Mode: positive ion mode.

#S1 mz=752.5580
361.2735[100] / 184.0723[61] / 392.2924[33] / 362.2764[26] / 363.2866[18] = C23H39O3+ / 307.2972[14] = C21H39O+ / 613.5547[11] = C41H73O3+ / 611.5342[10] = C41H71O3+ / 203.1789[10] = C15H23+ / 337.2714[8] = C21H37O3+ / 393.2939[7] / 294.3167[6] / 185.0789[5] = C9H13O4+ / 749.6238[5] / 269.2268[5] / 119.0855[5] = C9H11+ / 612.5415[5] = C37H75NO3P+ / 709.5074[4] = C41H74O7P+ / 171.1167[4] / 135.1138[4] / 308.3021[4] / 330.2764[4]
The ion is C43H79NO7P+. Confidence 0.99. tR 10.1 min.

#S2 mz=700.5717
264.2681[100] = C18H34N+ / 184.0733[33] / 265.2700[18] / 520.5080[16] = C34H66NO2+ / 282.2797[15] / 252.2672[11] = C17H34N+ / 339.2871[10] = C21H39O3+ / 521.5149[6] / 283.2787[5] / 502.5004[4] / 682.5511[4] / 683.5621[3] / 185.0755[3] / 266.2776[3] / 337.2705[2] / 504.5236[2] / 503.4937[2] / 253.2715[2]
hexosylceramide; HexCer 18:1;O2/16:0; C40H77NO8; [M+H]+. tR 11.1 min.

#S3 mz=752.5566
361.2722[100] = C23H37O3+ / 184.0721[66] / 146.9800[48] / 362.2745[25] / 387.2849[24] = C25H39O3+ / 392.2971[23] / 697.4753[21] / 571.4675[20] = C37H63O4+ / 307.2994[17] = C21H39O+ / 695.4650[17] / 573.4852[14] = C37H65O4+ / 363.2887[14] = C23H39O3+ / 551.5001[11] = C35H67O4+ / 269.2286[10] / 549.4910[9] / 203.1787[9] = C15H23+ / 613.5526[9] = C41H73O3+ / 294.3147[9] = C20H40N+ / 572.4762[8] / 185.0777[8] / 337.2701[8] = C21H37O3+ / 105.0672[7]
The ion is C43H79NO7P+. Class: Glycerophospholipids. Confidence 0.91. tR 11.1 min.

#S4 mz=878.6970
184.0723[100] / 878.6936[34] / 876.6896[18] / 817.6057[8] / 185.0767[8] / 168.1180[6] / 305.9737[5] / 669.6331[5] / 672.6158[5] / 253.2139[5] = C16H29O2+ / 695.4899[5] / 592.4702[5] = C32H67NO6P+
ether phosphatidylcholine; PC O-44:5; C52H96NO7P; [M+H]+. tR 11.0 min.

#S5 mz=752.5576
361.2720[100] = C23H37O3+ / 184.0723[72] / 392.2939[23] = C27H38NO+ / 362.2761[18] / 611.5387[16] = C41H71O3+ / 363.2874[15] = C23H39O3+ / 307.2978[13] = C21H39O+ / 613.5533[12] = C41H73O3+ / 203.1785[11] = C15H23+ / 185.0757[9] / 337.2728[9] = C21H37O3+ / 269.2268[5] / 339.2885[5] = C21H39O3+ / 393.2932[5] / 466.3321[5] / 752.5521[5] = precursor / 93.0698[5] = C7H9+ / 133.0994[5] = C10H13+ / 389.2996[4] = C25H41O3+ / 612.5392[4] / 330.2793[4] / 135.1160[4]
The ion is C43H79NO7P+. Confidence 0.99. tR 9.6 min.

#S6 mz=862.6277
520.5095[100] / 264.2681[79] = C18H34N+ / 521.5126[44] / 844.6139[23] = C46H86NO12+ / 502.4979[23] = C34H64NO+ / 265.2711[17] / 845.6252[10] / 503.5001[10] / 282.2779[6] = C18H36NO+ / 522.5160[6] / 490.4916[5] / 504.5159[5] / 252.2701[4] / 682.5551[4] / 846.6232[4] / 184.0715[3] / 538.5173[2] = C34H68NO3+ / 683.5571[2]
Lipid Hex2Cer 18:1;O2/16:0 (C46H87NO13, [M+H]+), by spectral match. tR 10.7 min.

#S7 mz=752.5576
361.2729[100] = C23H37O3+ / 184.0724[49] / 392.2913[30] / 362.2760[25] / 611.5410[16] / 307.2980[14] = C21H39O+ / 613.5533[13] = C41H73O3+ / 363.2865[13] = C23H39O3+ / 203.1790[9] = C15H23+ / 393.2958[8] / 330.2792[7] = C22H36NO+ / 185.0747[6] / 614.5590[6] / 337.2697[5] = C21H37O3+ / 752.5498[5] = precursor / 612.5401[5] = C37H75NO3P+ / 308.3002[4] / 339.2888[4] = C21H39O3+ / 269.2255[4] = C20H29+ / 466.3301[4] / 387.2911[4] / 364.2883[3]
The ion is C43H79NO7P+. Class: Glycerophospholipids. Confidence 0.99. tR 10.1 min.

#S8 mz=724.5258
184.0720[100] / 337.2728[84] = C21H37O3+ / 361.2724[55] = C23H37O3+ / 185.0755[34] / 339.2895[32] / 362.2759[24] / 542.4858[13] / 585.5252[13] / 390.2710[11] = C24H38O4+• / 95.0845[9] = C7H11+ / 681.5002[7] / 269.2283[7] / 186.0751[6] / 392.2974[6] / 679.4611[6] = C39H68O7P+ / 587.5515[6] / 119.0845[6] = C9H11+ / 279.2673[6] = C19H35O+ / 466.3280[6] = C23H49NO6P+ / 666.4863[6] = C38H69NO6P+ / 155.0112[6] / 266.2858[6]
The ion is C41H75NO7P+. Confidence 0.94. tR 10.1 min.

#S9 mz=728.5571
339.2891[100] = C21H39O3+ / 337.2730[62] = C21H37O3+ / 184.0725[36] / 392.2923[17] / 589.5527[15] = C39H73O3+ / 340.2910[14] / 666.4821[14] = C38H69NO6P+ / 338.2794[14] = C17H41NO3P+ / 585.5220[10] = C39H69O3+ / 667.4907[9] / 586.5209[8] / 587.5392[8] = C39H71O3+ / 542.4910[7] = C36H64NO2+ / 307.3005[7] / 390.2749[7] / 725.5544[7] / 265.2531[7] / 543.4888[6] / 294.3185[5] / 726.5671[5] / 263.2352[4] = C18H31O+ / 306.2814[4]
The ion is C41H79NO7P+. Confidence 1.00. tR 9.5 min.

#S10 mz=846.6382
184.0717[100] / 846.6406[16] = precursor / 787.5488[7] / 185.0796[7] = C9H13O4+ / 843.6094[6] / 844.6133[5] / 643.5948[5] / 652.6068[5] / 790.5644[4] = C46H81NO7P+ / 165.1078[4] / 785.5767[4] = C48H82O6P+ / 789.5933[4] / 184.8907[4] / 363.2947[4] / 641.5776[4] / 506.4923[3] / 559.5378[3] / 842.6066[3] / 763.4268[3] / 777.5541[3] / 663.5882[3] / 810.5722[3]
Lipid: PC O-42:7 (C50H88NO7P, [M+H]+). tR 10.3 min.

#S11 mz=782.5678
184.0726[100] / 782.5659[28] = precursor / 723.4921[20] = C39H73NaO8P+ / 599.4991[19] / 146.9806[19] = C2H5NaO4P+ / 724.4952[9] / 577.5173[7] = C37H69O4+ / 600.5060[6] / 578.5209[5] / 389.3031[4] / 337.2775[3] / 601.5073[3] / 185.0748[3] / 361.2746[2] / 725.4916[2] / 388.2889[2] / 86.0945[2]
The ion is C42H82NNaO8P+. Confidence 0.97. tR 10.6 min.

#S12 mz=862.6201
520.5053[100] = C34H66NO2+ / 264.2678[59] = C18H34N+ / 521.5112[37] / 502.4920[18] / 282.2769[14] = C18H36NO+ / 844.6155[13] / 184.0695[11] / 845.6077[7] / 846.6140[6] / 265.2723[5] / 504.5130[5] = C34H66NO+ / 538.5077[4] / 490.4963[4] = C33H64NO+ / 522.5104[4] / 683.5638[4] / 252.2736[3] / 387.3006[3] / 208.0028[3] / 682.5659[3] / 845.6816[3] / 264.2287[2] / 502.5407[2]
C46H87NO13, [M+H]+: Hex2Cer 18:1;O2/16:0 or an isomer (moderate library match). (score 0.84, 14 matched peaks). tR 10.7 min.

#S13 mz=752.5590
361.2725[100] = C23H37O3+ / 184.0721[71] / 146.9817[36] / 362.2771[31] / 392.2932[25] = C27H38NO+ / 695.4598[23] / 571.4674[21] = C37H63O4+ / 573.4813[18] = C37H65O4+ / 697.4747[16] / 549.4853[13] = C35H65O4+ / 572.4744[12] = C33H67NO4P+ / 363.2866[12] = C23H39O3+ / 611.5363[11] = C41H71O3+ / 613.5541[9] = C41H73O3+ / 203.1813[9] / 387.2893[9] / 393.2934[8] / 307.2997[8] = C21H39O+ / 551.5012[7] = C35H67O4+ / 294.3176[7] / 185.0782[6] / 696.4619[5]
The ion is C43H79NO7P+. Confidence 0.99. tR 10.6 min.

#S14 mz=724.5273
361.2714[100] = C23H37O3+ / 184.0718[29] / 146.9795[28] / 337.2699[27] = C21H37O3+ / 362.2775[24] / 364.2591[22] / 279.2673[17] = C19H35O+ / 203.1806[16] / 669.4483[11] / 97.0615[10] / 523.4710[9] = C33H63O4+ / 545.4498[9] = C35H61O4+ / 365.2598[8] / 266.2851[8] / 363.2830[8] / 119.0862[8] / 185.0762[8] / 339.2909[7] / 438.2981[6] = C21H45NO6P+ / 95.0843[6] = C7H11+ / 97.0999[6] = C7H13+ / 171.1172[6]
The ion is C41H75NO7P+. Confidence 0.92. tR 10.6 min.

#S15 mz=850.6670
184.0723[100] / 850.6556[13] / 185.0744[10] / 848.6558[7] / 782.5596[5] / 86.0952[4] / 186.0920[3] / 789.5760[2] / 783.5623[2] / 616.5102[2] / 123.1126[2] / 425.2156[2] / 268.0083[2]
[M+H]+ of PC O-42:5, C50H92NO7P (rule-based lipid annotation). tR 11.0 min.

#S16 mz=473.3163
361.1917[100] = C21H30O3P+ / 305.1294[85] = C17H22O3P+ / 362.1943[27] / 249.0676[26] / 306.1284[10] / 417.2522[9] = C25H38O3P+ / 250.0718[9] / 307.1289[5] / 418.2594[5] / 149.0629[3] / 323.1482[3] / 420.2997[3] / 341.1127[3] / 360.7020[3] / 224.1373[2]
Likely formula C29H45O3P ([M+H]+, ion C29H46O3P+). Confidence 0.94. tR 9.8 min.
Possible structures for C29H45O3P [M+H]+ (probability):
  CC(C)(C)c1ccc(OP(C)(=O)Oc2ccc(C(C)(C)C)cc2C(C)(C)C)c(C(C)(C)C)c1 0.25
  bis(2,4-ditert-butylphenyl) methyl phosphite, COP(Oc1ccc(C(C)(C)C)cc1C(C)(C)C)Oc1ccc(C(C)(C)C)cc1C(C)(C)C 0.14
  Cc1cc(C(C)(C)C)c(OP(O)Oc2ccc(C(C)(C)C)cc2C(C)(C)C)c(C(C)(C)C)c1 0.11
  not listed 0.50

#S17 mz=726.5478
337.2742[100] / 339.2888[97] = C21H39O3+ / 184.0733[58] / 338.2764[21] / 542.4919[21] = C36H64NO2+ / 390.2756[19] / 666.4841[18] = C38H69NO6P+ / 392.2910[17] / 307.2993[17] = C21H39O+ / 585.5236[16] = C39H69O3+ / 587.5372[14] = C39H71O3+ / 340.2933[11] / 589.5556[10] = C39H73O3+ / 667.4884[9] / 724.5221[7] / 543.4954[6] / 308.2998[6] / 294.3133[6] = C20H40N+ / 164.0061[5] / 135.1167[5] = C10H15+ / 121.0986[5] / 137.1317[5] = C10H17+
The ion is C41H77NO7P+. Confidence 0.99. tR 9.6 min.

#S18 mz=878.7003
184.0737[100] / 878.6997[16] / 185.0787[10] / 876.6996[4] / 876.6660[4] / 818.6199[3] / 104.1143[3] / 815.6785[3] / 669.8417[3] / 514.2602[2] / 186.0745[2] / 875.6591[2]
ether phosphatidylcholine; PC O-44:5; C52H96NO7P; [M+H]+. tR 10.8 min.

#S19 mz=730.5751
184.0724[100] / 339.2892[36] / 337.2725[19] = C21H37O3+ / 392.2914[9] / 340.2942[8] / 307.2990[4] = C21H39O+ / 589.5538[4] = C39H73O3+ / 185.0750[4] / 338.2778[4] / 265.2520[3] / 591.5642[2] / 308.3006[2] / 587.5403[2]
The ion is C41H81NO7P+. Class: Glycerophospholipids. Confidence 1.00. tR 10.0 min.

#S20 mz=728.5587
339.2881[100] = C21H39O3+ / 184.0728[62] / 337.2729[58] = C21H37O3+ / 340.2899[21] / 392.2905[14] / 589.5557[14] = C39H73O3+ / 338.2780[13] / 307.2960[12] = C21H39O+ / 666.4851[11] = C38H69NO6P+ / 542.4885[10] = C36H64NO2+ / 725.5568[10] / 587.5393[8] = C39H71O3+ / 390.2772[8] / 585.5228[6] = C39H69O3+ / 393.2965[6] / 590.5583[6] / 667.4886[6] / 586.5248[5] = C35H73NO3P+ / 308.2989[5] / 726.5513[5] / 97.1007[5] = C7H13+ / 306.2791[4] = C20H36NO+
The ion is C41H79NO7P+. Class: Glycerophospholipids. Confidence 1.00. tR 9.5 min.

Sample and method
Organism or sample type: Homo sapiens
Instrument: maXis
Sample metadata: material: sputum; extract: ethyl acetate and methanol; clinical group: cystic fibrosis; method: Bruker maXis Impact II, C18 reversed-phase LC-MS/MS
Study: Longitudinal CF Sputum Samples
Tags: Cystic Fibrosis
